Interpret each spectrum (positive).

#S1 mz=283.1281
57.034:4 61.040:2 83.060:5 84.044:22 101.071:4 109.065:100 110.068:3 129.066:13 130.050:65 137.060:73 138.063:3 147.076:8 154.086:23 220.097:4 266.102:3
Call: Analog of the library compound (CC=CC=CC(=O)NC(CCC(N)=O)C(=O)O); mass difference +42.0106, +C2H2O. Formula C13H18N2O5, [M+H]+. The link is tentative. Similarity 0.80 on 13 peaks. RT 2.6 min.
Fragment ions: 57.034 = C3H5O+; 83.060 = C4H7N2+; 84.044 = C4H6NO+; 101.071 = C4H9N2O+; 109.065 = C7H9O+; 129.066 = C5H9N2O2+; 130.050 = C5H8NO3+; 137.060 = C8H9O2+; 147.076 = C5H11N2O3+; 154.086 = C8H12NO2+; 266.102 = C13H16NO5+ (NH3 lost)

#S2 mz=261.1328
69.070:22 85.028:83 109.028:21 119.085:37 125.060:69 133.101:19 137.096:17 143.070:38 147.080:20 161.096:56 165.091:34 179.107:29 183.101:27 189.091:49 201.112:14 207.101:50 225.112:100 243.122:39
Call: Ion C12H21O6+, likely [M+H]+ of C12H20O6; structure open. Estimated probability 0.98. RT 2.6 min.
Fragment ions: 69.070 = C5H9+; 85.028 = C4H5O2+; 109.028 = C6H5O2+; 119.085 = C9H11+; 125.060 = C7H9O2+; 133.101 = C10H13+; 137.096 = C9H13O+; 143.070 = C7H11O3+; 147.080 = C10H11O+; 161.096 = C11H13O+; 165.091 = C10H13O2+ (C2H8O4 lost); 179.107 = C11H15O2+ (CH6O4 lost); 183.101 = C10H15O3+ (C2H6O3 lost); 189.091 = C12H13O2+ (H8O4 lost); 201.112 = C10H17O4+ (C2H4O2 lost); 207.101 = C12H15O3+ (3 H2O lost); 225.112 = C12H17O4+ (2 H2O lost); 243.122 = C12H19O5+ (H2O lost)

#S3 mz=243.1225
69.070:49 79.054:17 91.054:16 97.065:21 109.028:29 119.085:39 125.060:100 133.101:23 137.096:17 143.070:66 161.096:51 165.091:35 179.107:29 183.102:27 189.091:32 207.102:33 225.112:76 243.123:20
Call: The ion is C12H19O5+. Estimated probability 1.00. RT 2.6 min.
Fragment ions: 69.070 = C5H9+; 79.054 = C6H7+; 91.054 = C7H7+; 97.065 = C6H9O+; 109.028 = C6H5O2+; 119.085 = C9H11+; 125.060 = C7H9O2+; 133.101 = C10H13+; 137.096 = C9H13O+; 143.070 = C7H11O3+; 161.096 = C11H13O+ (CH6O4 lost); 165.091 = C10H13O2+ (C2H6O3 lost); 179.107 = C11H15O2+ (CH2O2 + H2O lost); 183.102 = C10H15O3+ (C2H4O2 lost); 189.091 = C12H13O2+ (3 H2O lost); 207.102 = C12H15O3+ (2 H2O lost); 225.112 = C12H17O4+ (H2O lost); 243.123 = C12H19O5+ precursor

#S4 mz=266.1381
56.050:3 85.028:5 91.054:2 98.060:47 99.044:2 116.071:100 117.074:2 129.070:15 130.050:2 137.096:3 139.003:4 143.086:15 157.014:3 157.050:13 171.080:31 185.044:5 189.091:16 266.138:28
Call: The ion is C14H20NO4+. Estimated probability 0.99. RT 2.6 min.
Fragment ions: 85.028 = C4H5O2+; 98.060 = C5H8NO+; 116.071 = C5H10NO2+; 129.070 = C10H9+; 143.086 = C11H11+; 157.050 = C7H9O4+; 171.080 = C12H11O+ (C2H9NO3 lost); 189.091 = C12H13O2+ (C2H7NO2 lost); 266.138 = C14H20NO4+ precursor

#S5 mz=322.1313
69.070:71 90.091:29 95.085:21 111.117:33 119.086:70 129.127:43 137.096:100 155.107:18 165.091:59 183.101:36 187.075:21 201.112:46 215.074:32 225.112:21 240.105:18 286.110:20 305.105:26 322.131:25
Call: Ion C13H24NO6S+, likely [M+H]+ of C13H23NO6S; structure open. Estimated probability 0.95. RT 2.6 min.
Structure candidates for C13H23NO6S [M+H]+, most likely first: NC(CSC(CCCCCCC(=O)O)CC(=O)O)C(=O)O (in silico) (0.11); something else (0.89)
Fragment ions: 69.070 = C5H9+; 90.091 = C4H12NO+; 95.085 = C7H11+; 111.117 = C8H15+; 119.086 = C9H11+; 129.127 = C8H17O+; 137.096 = C9H13O+; 155.107 = C9H15O2+; 165.091 = C10H13O2+; 183.101 = C10H15O3+; 187.075 = C12H11O2+; 201.112 = C10H17O4+; 215.074 = C10H15O3S+; 225.112 = C12H17O4+ (CH7NO2S lost); 240.105 = C12H18NO2S+ (CH6O4 lost); 286.110 = C13H20NO4S+ (2 H2O lost); 305.105 = C13H21O6S+ (NH3 lost); 322.131 = C13H24NO6S+ precursor

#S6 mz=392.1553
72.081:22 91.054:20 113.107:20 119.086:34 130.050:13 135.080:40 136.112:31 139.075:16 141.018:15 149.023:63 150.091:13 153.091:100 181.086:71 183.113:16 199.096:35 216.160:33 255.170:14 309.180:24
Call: The ion is C16H26NO10+. Estimated probability 1.00. RT 2.6 min.
Fragment ions: 91.054 = C7H7+; 119.086 = C9H11+; 135.080 = C9H11O+; 139.075 = C8H11O2+; 141.018 = C6H5O4+; 149.023 = C8H5O3+; 150.091 = C9H12NO+; 153.091 = C9H13O2+; 181.086 = C10H13O3+; 199.096 = C10H15O4+; 216.160 = C11H22NO3+

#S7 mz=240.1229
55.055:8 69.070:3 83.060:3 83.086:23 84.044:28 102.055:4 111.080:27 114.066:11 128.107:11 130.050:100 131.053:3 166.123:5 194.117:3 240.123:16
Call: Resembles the [M+H]+ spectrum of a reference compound (CCCCC=CC(=O)NC(CCC(N)=O)C(=O)O, m/z 257.1496); the precursor differs by -H3N. Ion formula C12H18NO4+. Probably ammonia lost, in the source or from an ammonium adduct; the site is not known. The link is tentative. RT 2.6 min.
Fragment ions: 55.055 = C4H7+; 69.070 = C5H9+; 83.086 = C6H11+; 84.044 = C4H6NO+; 102.055 = C4H8NO2+; 111.080 = C7H11O+; 128.107 = C7H14NO+; 130.050 = C5H8NO3+; 166.123 = C10H16NO+ (C2H2O3 lost); 194.117 = C11H16NO2+ (CH2O2 lost); 240.123 = C12H18NO4+ precursor

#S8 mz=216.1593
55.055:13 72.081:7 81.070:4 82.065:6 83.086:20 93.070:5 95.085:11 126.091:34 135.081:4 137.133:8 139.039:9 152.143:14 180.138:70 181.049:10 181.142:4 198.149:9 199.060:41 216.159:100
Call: The ion is C11H22NO3+. Estimated probability 1.00. RT 2.6 min.
Fragment ions: 55.055 = C4H7+; 72.081 = C4H10N+; 81.070 = C6H9+; 82.065 = C5H8N+; 83.086 = C6H11+; 93.070 = C7H9+; 95.085 = C7H11+; 126.091 = C7H12NO+ (C4H10O2 lost); 135.081 = C9H11O+ (C2H11NO2 lost); 137.133 = C10H17+ (CH5NO3 lost); 152.143 = C10H18N+ (CH2O2 + H2O lost); 180.138 = C11H18NO+ (2 H2O lost); 198.149 = C11H20NO2+ (H2O lost); 216.159 = C11H22NO3+ precursor

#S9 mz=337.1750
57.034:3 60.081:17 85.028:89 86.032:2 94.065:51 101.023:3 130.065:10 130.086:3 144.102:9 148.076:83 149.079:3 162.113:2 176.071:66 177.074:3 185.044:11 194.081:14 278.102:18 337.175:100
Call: Ion C17H25N2O5+, likely [M+H]+ of C17H24N2O5; structure open. Estimated probability 0.90. RT 2.6 min.
Structure candidates for C17H24N2O5 [M+H]+, most likely first: C[N+](C)(C)CC(CC(=O)[O-])OC(=O)CCC(=O)Nc1ccccc1 (in silico) (0.22); something else (0.78)
Fragment ions: 60.081 = C3H10N+; 85.028 = C4H5O2+; 94.065 = C6H8N+; 130.065 = C9H8N+; 144.102 = C7H14NO2+; 148.076 = C9H10NO+; 176.071 = C10H10NO2+; 185.044 = C8H9O5+; 194.081 = C10H12NO3+; 278.102 = C14H16NO5+ (C3H9N lost); 337.175 = C17H25N2O5+ precursor

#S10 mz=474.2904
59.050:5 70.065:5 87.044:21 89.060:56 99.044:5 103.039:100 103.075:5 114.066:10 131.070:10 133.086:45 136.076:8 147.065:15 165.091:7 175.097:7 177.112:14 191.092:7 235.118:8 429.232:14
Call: Ion C20H44NO11+, likely [M+NH4]+ of C20H40O11; structure open. Estimated probability 0.96. RT 2.6 min.
Structure candidates for C20H40O11 [M+NH4]+, most likely first: CCOC(=O)COCCOCCOCCOCCOCCOCCOCCOCCO (in silico) (0.19); something else (0.81)
Fragment ions: 59.050 = C3H7O+; 87.044 = C4H7O2+; 89.060 = C4H9O2+; 99.044 = C5H7O2+; 103.039 = C4H7O3+; 103.075 = C5H11O2+; 131.070 = C6H11O3+; 133.086 = C6H13O3+; 147.065 = C6H11O4+; 165.091 = C10H13O2+; 175.097 = C8H15O4+; 177.112 = C8H17O4+; 191.092 = C8H15O5+; 235.118 = C10H19O6+; 429.232 = C18H37O11+ (C2H7N lost)

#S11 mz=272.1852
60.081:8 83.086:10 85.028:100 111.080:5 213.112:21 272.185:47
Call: [M+H]+ of CAR 7:1, C14H25NO4 (rule-based lipid annotation). RT 2.7 min.
Fragment ions: 60.081 = C3H10N+; 83.086 = C6H11+; 85.028 = C4H5O2+; 111.080 = C7H11O+; 213.112 = C11H17O4+ (C3H9N lost); 272.185 = C14H26NO4+ precursor

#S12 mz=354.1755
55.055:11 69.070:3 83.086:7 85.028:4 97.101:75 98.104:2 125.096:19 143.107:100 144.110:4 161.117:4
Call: Ion C14H28NO9+, likely [M+NH4]+ of C14H24O9; structure open. Estimated probability 0.99. RT 2.7 min.
Fragment ions: 55.055 = C4H7+; 83.086 = C6H11+; 97.101 = C7H13+; 125.096 = C8H13O+; 143.107 = C8H15O2+

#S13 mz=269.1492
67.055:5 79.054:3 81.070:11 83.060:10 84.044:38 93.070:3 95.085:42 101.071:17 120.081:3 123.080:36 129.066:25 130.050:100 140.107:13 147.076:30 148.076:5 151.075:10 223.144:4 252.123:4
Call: Ion C13H21N2O4+, likely [M+H]+ of C13H20N2O4; structure open. Likely class: Carboxylic acids and derivatives. Estimated probability 0.75. RT 2.7 min.
Fragment ions: 67.055 = C5H7+; 81.070 = C6H9+; 83.060 = C4H7N2+; 84.044 = C4H6NO+; 95.085 = C7H11+; 101.071 = C4H9N2O+; 123.080 = C8H11O+; 129.066 = C5H9N2O2+; 130.050 = C5H8NO3+; 140.107 = C8H14NO+; 147.076 = C5H11N2O3+; 148.076 = C9H10NO+; 151.075 = C9H11O2+; 252.123 = C13H18NO4+ (NH3 lost)

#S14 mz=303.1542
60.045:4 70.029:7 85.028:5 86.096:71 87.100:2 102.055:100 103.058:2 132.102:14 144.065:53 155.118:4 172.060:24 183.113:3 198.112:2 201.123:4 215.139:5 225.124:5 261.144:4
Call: Ion C13H23N2O6+, likely [M+H]+ of C13H22N2O6; structure open. Likely class: Carboxylic acids and derivatives. Estimated probability 0.90. RT 2.7 min.
Fragment ions: 60.045 = C2H6NO+; 70.029 = C3H4NO+; 85.028 = C4H5O2+; 86.096 = C5H12N+; 102.055 = C4H8NO2+; 132.102 = C6H14NO2+; 144.065 = C6H10NO3+; 172.060 = C7H10NO4+; 201.123 = C9H17N2O3+; 215.139 = C10H19N2O3+ (C3H4O3 lost); 261.144 = C11H21N2O5+ (C2H2O lost)

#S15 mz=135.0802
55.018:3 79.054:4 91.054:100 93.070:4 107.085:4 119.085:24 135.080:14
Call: The ion is C9H11O+. Estimated probability 1.00. RT 2.7 min.
Fragment ions: 91.054 = C7H7+ (C2H4O lost); 93.070 = C7H9+ (C2H2O lost); 135.080 = C9H11O+ precursor

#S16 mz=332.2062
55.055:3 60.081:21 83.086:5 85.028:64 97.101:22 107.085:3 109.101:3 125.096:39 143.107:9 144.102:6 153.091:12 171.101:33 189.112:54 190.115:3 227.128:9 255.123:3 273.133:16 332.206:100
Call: acylcarnitine; CAR 9:1;O2; C16H29NO6; [M+H]+. Only the carbons, unsaturation and extra oxygens of the chain are known. RT 2.7 min.
Fragment ions: 55.055 = C4H7+; 60.081 = C3H10N+; 83.086 = C6H11+; 85.028 = C4H5O2+; 97.101 = C7H13+; 107.085 = C8H11+; 109.101 = C8H13+; 125.096 = C8H13O+; 143.107 = C8H15O2+; 144.102 = C7H14NO2+; 153.091 = C9H13O2+; 171.101 = C9H15O3+; 189.112 = C9H17O4+; 227.128 = C12H19O4+; 255.123 = C13H19O5+ (C3H11NO lost); 273.133 = C13H21O6+ (C3H9N lost); 332.206 = C16H30NO6+ precursor

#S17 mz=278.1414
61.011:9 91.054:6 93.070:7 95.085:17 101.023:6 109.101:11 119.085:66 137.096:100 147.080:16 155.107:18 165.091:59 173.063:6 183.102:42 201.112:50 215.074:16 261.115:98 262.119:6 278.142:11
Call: The ion is C12H24NO4S+. Estimated probability 0.99. RT 2.7 min.
Fragment ions: 61.011 = C2H5S+; 91.054 = C7H7+; 93.070 = C7H9+; 95.085 = C7H11+; 101.023 = C4H5O3+; 109.101 = C8H13+; 119.085 = C9H11+; 137.096 = C9H13O+; 147.080 = C10H11O+; 155.107 = C9H15O2+; 165.091 = C10H13O2+; 173.063 = C8H13O2S+; 183.102 = C10H15O3+ (C2H9NOS lost); 201.112 = C10H17O4+ (C2H7NS lost); 215.074 = C10H15O3S+ (C2H9NO lost); 261.115 = C12H21O4S+ (NH3 lost); 278.142 = C12H24NO4S+ precursor

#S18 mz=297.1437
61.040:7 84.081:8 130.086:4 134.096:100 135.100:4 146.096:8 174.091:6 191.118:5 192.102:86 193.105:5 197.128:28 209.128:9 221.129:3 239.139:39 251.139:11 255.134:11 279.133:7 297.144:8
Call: Ion C14H21N2O5+, likely [M+H]+ of C14H20N2O5; structure open. Likely class: Carboxylic acids and derivatives. Estimated probability 0.99. RT 2.7 min.
Structure candidates for C14H20N2O5 [M+H]+, most likely first: CC(=O)NC(CCCCn1cccc1C(=O)CO)C(=O)O (in silico) (0.11); CC(=O)NC(CCCCn1c(C=O)ccc1CO)C(=O)O (in silico) (0.03); something else (0.86)
Fragment ions: 84.081 = C5H10N+; 130.086 = C6H12NO2+; 134.096 = C9H12N+; 146.096 = C10H12N+; 174.091 = C11H12NO+; 191.118 = C11H15N2O+; 192.102 = C11H14NO2+; 197.128 = C10H17N2O2+; 209.128 = C11H17N2O2+ (C3H4O3 lost); 239.139 = C12H19N2O3+ (C2H2O2 lost); 251.139 = C13H19N2O3+ (CH2O2 lost); 255.134 = C12H19N2O4+ (C2H2O lost); 279.133 = C14H19N2O4+ (H2O lost); 297.144 = C14H21N2O5+ precursor

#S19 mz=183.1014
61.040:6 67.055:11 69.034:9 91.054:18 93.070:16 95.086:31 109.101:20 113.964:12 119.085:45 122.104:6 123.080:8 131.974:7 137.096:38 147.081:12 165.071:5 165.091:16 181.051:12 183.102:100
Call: The ion is C10H15O3+. Estimated probability 1.00. RT 2.7 min.
Fragment ions: 67.055 = C5H7+; 69.034 = C4H5O+; 91.054 = C7H7+ (C3H8O3 lost); 93.070 = C7H9+ (C3H6O3 lost); 95.086 = C7H11+ (C3H4O3 lost); 109.101 = C8H13+ (C2H2O3 lost); 119.085 = C9H11+ (CH2O2 + H2O lost); 123.080 = C8H11O+ (C2H4O2 lost); 137.096 = C9H13O+ (CH2O2 lost); 147.081 = C10H11O+ (2 H2O lost); 165.091 = C10H13O2+ (H2O lost); 183.102 = C10H15O3+ precursor

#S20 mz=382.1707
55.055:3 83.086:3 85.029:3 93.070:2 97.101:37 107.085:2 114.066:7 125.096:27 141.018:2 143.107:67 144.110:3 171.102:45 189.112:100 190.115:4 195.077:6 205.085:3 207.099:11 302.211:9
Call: Ion C15H28NO10+, likely [M+NH4]+ of C15H24O10; structure open. Estimated probability 0.97. RT 2.7 min.
Fragment ions: 97.101 = C7H13+; 125.096 = C8H13O+; 143.107 = C8H15O2+; 171.102 = C9H15O3+; 189.112 = C9H17O4+

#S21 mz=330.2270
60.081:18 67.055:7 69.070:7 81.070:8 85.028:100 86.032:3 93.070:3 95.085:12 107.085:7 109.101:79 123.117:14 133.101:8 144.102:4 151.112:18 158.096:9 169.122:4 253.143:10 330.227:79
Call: [M+H]+ of CAR 10:1;O, C17H31NO5 (rule-based lipid annotation). The places of the oxygens and of any double bond are not determined. RT 2.7 min.
Fragment ions: 60.081 = C3H10N+; 67.055 = C5H7+; 69.070 = C5H9+; 81.070 = C6H9+; 85.028 = C4H5O2+; 95.085 = C7H11+; 107.085 = C8H11+; 109.101 = C8H13+; 123.117 = C9H15+; 133.101 = C10H13+; 144.102 = C7H14NO2+; 151.112 = C10H15O+; 158.096 = C11H12N+; 253.143 = C14H21O4+ (C3H11NO lost); 330.227 = C17H32NO5+ precursor

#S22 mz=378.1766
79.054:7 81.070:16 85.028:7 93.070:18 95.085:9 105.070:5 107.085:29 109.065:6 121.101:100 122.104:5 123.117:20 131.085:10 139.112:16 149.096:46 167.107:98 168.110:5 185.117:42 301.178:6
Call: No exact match. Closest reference: [(2S,3R,4S,5S,6R)-3,4,5-trihydroxy-6-(hydroxymethyl)oxan-2-yl] (2E,6E)-8-hydroxy-2,6-dimethylocta-2,6-dienoate, CC(=CCO)CCC=C(C)C(=O)OC1OC(CO)C(O)C(O)C1O ([M+NH4]+ 364.1966), shifted by +13.9793 (+O -H2). So [M+NH4]+ of C16H24O9. The scaffold is a hypothesis. RT 2.8 min.
Fragment ions: 79.054 = C6H7+; 81.070 = C6H9+; 85.028 = C4H5O2+; 93.070 = C7H9+; 95.085 = C7H11+; 105.070 = C8H9+; 107.085 = C8H11+; 109.065 = C7H9O+; 121.101 = C9H13+; 123.117 = C9H15+; 131.085 = C10H11+; 139.112 = C9H15O+; 149.096 = C10H13O+; 167.107 = C10H15O2+; 185.117 = C10H17O3+

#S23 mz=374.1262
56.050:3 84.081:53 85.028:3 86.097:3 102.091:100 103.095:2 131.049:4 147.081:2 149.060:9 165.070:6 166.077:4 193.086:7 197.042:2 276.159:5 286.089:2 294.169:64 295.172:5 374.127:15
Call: Ion C16H24NO7S+, likely [M+H]+ of C16H23NO7S; structure open. Estimated probability 0.94. RT 2.8 min.
Structure candidates for C16H23NO7S [M+H]+, most likely first: O=C(CCCCc1ccc(O)c(OS(=O)(=O)O)c1)N1CCC(O)CC1 (0.46); O=C(CCCCc1ccc(O)c(OS(=O)(=O)O)c1)N1CCCC(O)C1 (in silico) (0.03); something else (0.51)
Fragment ions: 84.081 = C5H10N+; 102.091 = C5H12NO+; 149.060 = C9H9O2+; 165.070 = C13H9+; 193.086 = C11H13O3+; 276.159 = C16H22NO3+ (H2O4S lost); 294.169 = C16H24NO4+ (SO3 lost); 374.127 = C16H24NO7S+ precursor

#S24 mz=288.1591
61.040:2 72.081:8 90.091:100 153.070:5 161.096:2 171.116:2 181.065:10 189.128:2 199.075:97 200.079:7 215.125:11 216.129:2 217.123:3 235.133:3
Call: Ion C17H22NO3+, likely [M+H]+ of C17H21NO3; structure open. Likely class: Benzene and substituted derivatives. Estimated probability 0.94. RT 2.8 min.
Fragment ions: 72.081 = C4H10N+; 90.091 = C4H12NO+; 153.070 = C12H9+; 199.075 = C13H11O2+ (C4H11NO lost)

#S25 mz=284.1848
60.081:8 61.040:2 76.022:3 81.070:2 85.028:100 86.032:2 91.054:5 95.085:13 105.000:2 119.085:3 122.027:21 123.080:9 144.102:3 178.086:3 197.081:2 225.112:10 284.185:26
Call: Level 3: CAR 8:2 | C15H25NO4 | [M+H]+. Double-bond position and branching are not determined. RT 2.9 min.
Fragment ions: 60.081 = C3H10N+; 85.028 = C4H5O2+; 91.054 = C7H7+; 95.085 = C7H11+; 123.080 = C8H11O+; 225.112 = C12H17O4+ (C3H9N lost); 284.185 = C15H26NO4+ precursor

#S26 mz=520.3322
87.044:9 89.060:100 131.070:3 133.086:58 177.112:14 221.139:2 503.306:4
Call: Neutral formula C22H46O12 ([M+NH4]+); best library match undecaethylene glycol, SMILES OCCOCCOCCOCCOCCOCCOCCOCCOCCOCCOCCO. A positional isomer or stereoisomer could give the same spectrum. (Organooxygen compounds). RT 2.9 min.
Fragment ions: 87.044 = C4H7O2+; 89.060 = C4H9O2+; 131.070 = C6H11O3+; 133.086 = C6H13O3+; 177.112 = C8H17O4+; 221.139 = C10H21O5+; 503.306 = C22H47O12+ (NH3 lost)

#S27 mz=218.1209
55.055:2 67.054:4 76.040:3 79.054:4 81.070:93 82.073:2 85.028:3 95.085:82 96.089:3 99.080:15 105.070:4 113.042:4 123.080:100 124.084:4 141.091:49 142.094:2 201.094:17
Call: Ion formula probably C10H20NO2S+. Estimated probability 0.68. RT 2.9 min.
Fragment ions: 81.070 = C6H9+; 95.085 = C7H11+; 99.080 = C6H11O+; 123.080 = C8H11O+ (C2H9NOS lost); 141.091 = C8H13O2+ (C2H7NS lost); 201.094 = C10H17O2S+ (NH3 lost)

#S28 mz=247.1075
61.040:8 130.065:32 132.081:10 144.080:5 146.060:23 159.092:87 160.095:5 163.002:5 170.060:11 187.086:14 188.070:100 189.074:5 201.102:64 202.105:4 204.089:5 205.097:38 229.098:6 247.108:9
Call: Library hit: N-Acetyltryptophan; C13H14N2O3; [M+H]+; C(=O)(O)C(Cc1c[nH]c2ccccc12)NC(C)=O. Compound class: Organic acids and derivatives / Carboxylic acids and derivatives. RT 2.9 min.
Fragment ions: 130.065 = C9H8N+ indolylmethyl (quinolinium); 132.081 = C9H10N+; 144.080 = C10H10N+; 146.060 = C9H8NO+; 159.092 = C10H11N2+ tryptophan immonium; 170.060 = C11H8NO+ (C2H7NO2 lost); 187.086 = C11H11N2O+ (C2H4O2 lost); 188.070 = C11H10NO2+ (C2H5NO lost); 201.102 = C12H13N2O+ (CH2O2 lost); 205.097 = C11H13N2O2+ (C2H2O lost); 229.098 = C13H13N2O2+ (H2O lost); 247.108 = C13H15N2O3+ precursor

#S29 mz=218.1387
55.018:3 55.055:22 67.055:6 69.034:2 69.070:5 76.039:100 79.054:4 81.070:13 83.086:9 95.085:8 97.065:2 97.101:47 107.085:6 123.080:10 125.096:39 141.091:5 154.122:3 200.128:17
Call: Level 3: related to the [M+H]+ ion of 3-hydroxynonanoyl glycine, CCCCCCC(O)CC(=O)NCC(=O)O, with -CH2 (-14.0157 Da). That gives C10H19NO4 ([M+H]+). Most simply one CH2 fewer (demethylated form or lower homolog), position undetermined. Treat the relationship as a lead only. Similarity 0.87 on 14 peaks. RT 2.9 min.
Fragment ions: 55.018 = C3H3O+; 55.055 = C4H7+; 67.055 = C5H7+; 69.034 = C4H5O+; 69.070 = C5H9+; 76.039 = C2H6NO2+; 79.054 = C6H7+; 81.070 = C6H9+; 83.086 = C6H11+; 95.085 = C7H11+; 97.065 = C6H9O+; 97.101 = C7H13+; 107.085 = C8H11+; 125.096 = C8H13O+ (C2H7NO3 lost); 154.122 = C9H16NO+ (CH2O2 + H2O lost); 200.128 = C10H18NO3+ (H2O lost)

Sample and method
Species: Homo sapiens
Mass spectrometer: Q Exactive
Preparation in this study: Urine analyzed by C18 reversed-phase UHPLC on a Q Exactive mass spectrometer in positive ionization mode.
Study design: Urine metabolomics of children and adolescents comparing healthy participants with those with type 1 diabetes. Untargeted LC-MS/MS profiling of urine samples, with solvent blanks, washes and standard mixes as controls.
Sample: method: C18 RP-UHPLC positive mode, Q Exactive; material: urine; clinical group: type 1 diabetes
Project: SEED Grants - - Urine
MassIVE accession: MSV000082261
